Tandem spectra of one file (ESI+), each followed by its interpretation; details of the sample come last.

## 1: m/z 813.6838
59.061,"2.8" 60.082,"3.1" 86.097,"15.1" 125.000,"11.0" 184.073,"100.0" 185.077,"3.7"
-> Lipid: SM 42:2;O2 (C47H93N2O6P, [M+H]+). RT = 1028 s.
Peak formulas, by exact mass: 86.097: C5H12N+ | 125.000: C2H6O4P+

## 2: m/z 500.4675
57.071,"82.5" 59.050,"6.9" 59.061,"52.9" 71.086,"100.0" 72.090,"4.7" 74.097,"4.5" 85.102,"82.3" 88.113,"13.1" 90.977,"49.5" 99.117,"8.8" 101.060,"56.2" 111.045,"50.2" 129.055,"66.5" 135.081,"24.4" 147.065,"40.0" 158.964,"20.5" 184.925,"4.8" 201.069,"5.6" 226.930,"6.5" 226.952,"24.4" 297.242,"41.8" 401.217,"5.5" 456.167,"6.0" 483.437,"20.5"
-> C30H62NO4+; most likely C30H58O4 as [M+NH4]+. No structure assigned. Estimated probability 0.94. RT = 1002 s.
Peak formulas, by exact mass: 57.071: C4H9+ | 59.050: C3H7O+ | 71.086: C5H11+ | 85.102: C6H13+ | 99.117: C7H15+ | 101.060: C5H9O2+ | 111.045: C6H7O2+ | 129.055: C6H9O3+ | 135.081: C9H11O+ | 147.065: C6H11O4+
Candidates for C30H58O4 [M+NH4]+, with the chance of each: 0.26 bis(10-methylundecyl) hexanedioate, CC(C)CCCCCCCCCOC(=O)CCCCC(=O)OCCCCCCCCCC(C)C | 0.10 didodecyl hexanedioate, CCCCCCCCCCCCOC(=O)CCCCC(=O)OCCCCCCCCCCCC | 0.04 bis(2-butyloctyl) hexanedioate, CCCCCCC(CCCC)COC(=O)CCCCC(=O)OCC(CCCC)CCCCCC | 0.03 bis(2-ethyldecyl) hexanedioate, CCCCCCCCC(CC)COC(=O)CCCCC(=O)OCC(CC)CCCCCCCC | 0.57 none of these

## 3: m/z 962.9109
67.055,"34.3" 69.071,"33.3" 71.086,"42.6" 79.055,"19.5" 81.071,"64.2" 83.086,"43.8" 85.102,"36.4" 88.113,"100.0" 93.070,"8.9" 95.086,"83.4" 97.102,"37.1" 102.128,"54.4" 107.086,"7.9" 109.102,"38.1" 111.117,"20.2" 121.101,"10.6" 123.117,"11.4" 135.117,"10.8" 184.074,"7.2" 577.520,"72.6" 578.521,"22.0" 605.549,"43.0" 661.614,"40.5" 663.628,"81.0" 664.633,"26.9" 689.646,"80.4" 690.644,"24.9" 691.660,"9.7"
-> The ion is C61H120NO6+. Estimated probability 0.99. RT = 852 s.
Peak formulas, by exact mass: 67.055: C5H7+ | 69.071: C5H9+ | 71.086: C5H11+ | 79.055: C6H7+ | 81.071: C6H9+ | 83.086: C6H11+ | 85.102: C6H13+ | 93.070: C7H9+ | 95.086: C7H11+ | 97.102: C7H13+ | 107.086: C8H11+ | 109.102: C8H13+ | 111.117: C8H15+ | 121.101: C9H13+ | 123.117: C9H15+ | 135.117: C10H15+ | 577.520: C37H69O4+ | 605.549: C39H73O4+ | 661.614: C43H81O4+ | 663.628: C43H83O4+ | 689.646: C45H85O4+ | 690.644: C44H84NO4+ | 691.660: C45H87O4+

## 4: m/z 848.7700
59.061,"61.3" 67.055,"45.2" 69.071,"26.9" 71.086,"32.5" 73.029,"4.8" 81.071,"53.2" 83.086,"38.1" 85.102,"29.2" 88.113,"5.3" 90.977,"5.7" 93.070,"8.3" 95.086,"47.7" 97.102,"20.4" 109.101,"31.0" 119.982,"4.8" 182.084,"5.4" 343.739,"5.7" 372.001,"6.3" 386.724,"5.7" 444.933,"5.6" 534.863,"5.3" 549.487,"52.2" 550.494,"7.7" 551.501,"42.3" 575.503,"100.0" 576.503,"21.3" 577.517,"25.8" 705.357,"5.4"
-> The ion is C53H102NO6+. Estimated probability 0.98. RT = 980 s.
Peak formulas, by exact mass: 67.055: C5H7+ | 69.071: C5H9+ | 71.086: C5H11+ | 73.029: C3H5O2+ | 81.071: C6H9+ | 83.086: C6H11+ | 85.102: C6H13+ | 93.070: C7H9+ | 95.086: C7H11+ | 97.102: C7H13+ | 109.101: C8H13+ | 549.487: C35H65O4+ | 551.501: C35H67O4+ | 575.503: C37H67O4+ | 576.503: C36H66NO4+ | 577.517: C37H69O4+

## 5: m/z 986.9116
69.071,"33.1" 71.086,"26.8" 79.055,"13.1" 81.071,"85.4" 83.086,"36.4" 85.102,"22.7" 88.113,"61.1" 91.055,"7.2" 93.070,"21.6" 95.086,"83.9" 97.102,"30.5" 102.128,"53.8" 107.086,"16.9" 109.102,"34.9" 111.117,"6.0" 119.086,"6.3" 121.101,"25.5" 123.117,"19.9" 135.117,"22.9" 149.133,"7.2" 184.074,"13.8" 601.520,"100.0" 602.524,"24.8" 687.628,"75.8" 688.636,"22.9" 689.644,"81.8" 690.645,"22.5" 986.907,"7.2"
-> The ion is C63H120NO6+. Estimated probability 1.00. RT = 839 s.
Peak formulas, by exact mass: 69.071: C5H9+ | 71.086: C5H11+ | 79.055: C6H7+ | 81.071: C6H9+ | 83.086: C6H11+ | 85.102: C6H13+ | 91.055: C7H7+ | 93.070: C7H9+ | 95.086: C7H11+ | 97.102: C7H13+ | 107.086: C8H11+ | 109.102: C8H13+ | 111.117: C8H15+ | 119.086: C9H11+ | 121.101: C9H13+ | 123.117: C9H15+ | 135.117: C10H15+ | 149.133: C11H17+ | 601.520: C39H69O4+ | 687.628: C45H83O4+ | 688.636: C45H84O4+• | 689.644: C45H85O4+ | 690.645: C44H84NO4+ | 986.907: C63H120NO6+ precursor

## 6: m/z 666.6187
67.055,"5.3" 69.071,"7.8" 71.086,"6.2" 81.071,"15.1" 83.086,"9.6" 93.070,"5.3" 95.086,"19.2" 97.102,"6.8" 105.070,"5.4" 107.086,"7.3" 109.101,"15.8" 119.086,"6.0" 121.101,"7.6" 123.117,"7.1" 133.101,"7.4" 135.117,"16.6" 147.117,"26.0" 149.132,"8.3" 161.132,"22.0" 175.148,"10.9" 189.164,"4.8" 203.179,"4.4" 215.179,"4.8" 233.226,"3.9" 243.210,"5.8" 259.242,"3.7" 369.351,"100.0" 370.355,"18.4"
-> Fragments are those of a cholesteryl ester. Mass fits CE 18:2, C45H76O2, as [M+NH4]+. Double-bond position and branching are not determined. RT = 861 s.
Peak formulas, by exact mass: 67.055: C5H7+ | 69.071: C5H9+ | 71.086: C5H11+ | 81.071: C6H9+ | 83.086: C6H11+ | 93.070: C7H9+ | 95.086: C7H11+ | 97.102: C7H13+ | 105.070: C8H9+ | 107.086: C8H11+ | 109.101: C8H13+ | 119.086: C9H11+ | 121.101: C9H13+ | 123.117: C9H15+ | 133.101: C10H13+ | 135.117: C10H15+ | 147.117: C11H15+ | 149.132: C11H17+ | 161.132: C12H17+ | 175.148: C13H19+ | 189.164: C14H21+ | 203.179: C15H23+ | 215.179: C16H23+ | 243.210: C18H27+ | 369.351: C27H45+

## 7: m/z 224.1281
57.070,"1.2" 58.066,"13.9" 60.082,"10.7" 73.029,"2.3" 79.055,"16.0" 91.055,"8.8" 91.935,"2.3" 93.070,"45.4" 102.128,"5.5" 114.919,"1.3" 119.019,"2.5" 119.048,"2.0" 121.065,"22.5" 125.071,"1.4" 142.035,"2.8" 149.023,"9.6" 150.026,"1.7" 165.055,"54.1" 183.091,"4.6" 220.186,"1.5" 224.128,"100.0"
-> The ion is C12H18NO3+. Estimated probability 1.00. RT = 1034 s.
Peak formulas, by exact mass: 58.066: C3H8N+ | 60.082: C3H10N+ | 73.029: C3H5O2+ | 79.055: C6H7+ | 91.055: C7H7+ | 93.070: C7H9+ | 121.065: C8H9O+ | 165.055: C9H9O3+ loss of C3H9N | 224.128: C12H18NO3+ precursor

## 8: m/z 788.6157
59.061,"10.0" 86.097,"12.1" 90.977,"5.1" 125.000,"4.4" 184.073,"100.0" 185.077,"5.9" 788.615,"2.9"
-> [M+H]+ of PC 36:1, C44H86NO8P (rule-based lipid annotation). RT = 1029 s.
Peak formulas, by exact mass: 86.097: C5H12N+ | 125.000: C2H6O4P+ | 788.615: C44H87NO8P+ precursor

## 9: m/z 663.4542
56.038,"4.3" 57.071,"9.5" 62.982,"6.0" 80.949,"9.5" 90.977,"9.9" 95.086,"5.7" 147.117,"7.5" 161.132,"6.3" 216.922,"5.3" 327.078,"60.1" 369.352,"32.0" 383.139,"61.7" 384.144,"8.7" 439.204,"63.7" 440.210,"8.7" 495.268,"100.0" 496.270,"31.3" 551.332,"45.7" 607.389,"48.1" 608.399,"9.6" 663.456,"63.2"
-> Formula C42H63O4P, ion [M+H]+. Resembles Tris(2,4-di-tert-butylphenyl)phosphate (c1(C(C)(C)C)cc(C(C)(C)C)ccc1OP(=O)(Oc1ccc(C(C)(C)C)cc1C(C)(C)C)Oc1ccc(C(C)(C)C)cc1C(C)(C)C) but not peak for peak; possibly an isomer. RT = 911 s.
Peak formulas, by exact mass: 327.078: C18H16O4P+ | 383.139: C22H24O4P+ | 439.204: C26H32O4P+ | 495.268: C30H40O4P+ | 551.332: C34H48O4P+ | 607.389: C38H56O4P+ loss of C4H8 | 663.456: C42H64O4P+ precursor

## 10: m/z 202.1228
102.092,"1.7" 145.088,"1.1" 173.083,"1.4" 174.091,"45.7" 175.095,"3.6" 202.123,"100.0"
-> C13H16NO+; most likely C13H15NO as [M+H]+. No structure assigned. Estimated probability 0.74. RT = 1020 s.
Peak formulas, by exact mass: 174.091: C11H12NO+ loss of C2H4 | 202.123: C13H16NO+ precursor
Candidates for C13H15NO [M+H]+, with the chance of each: 0.31 6-ethoxy-2,4-dimethylquinoline, CCOc1ccc2nc(C)cc(C)c2c1 | 0.03 6-ethoxy-2,3-dimethylquinoline, CCOc1ccc2nc(C)c(C)cc2c1 | 0.66 none of these

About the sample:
Species: Homo sapiens
Material: plasma
Extract: chloroform/methanol (2:1)
Title: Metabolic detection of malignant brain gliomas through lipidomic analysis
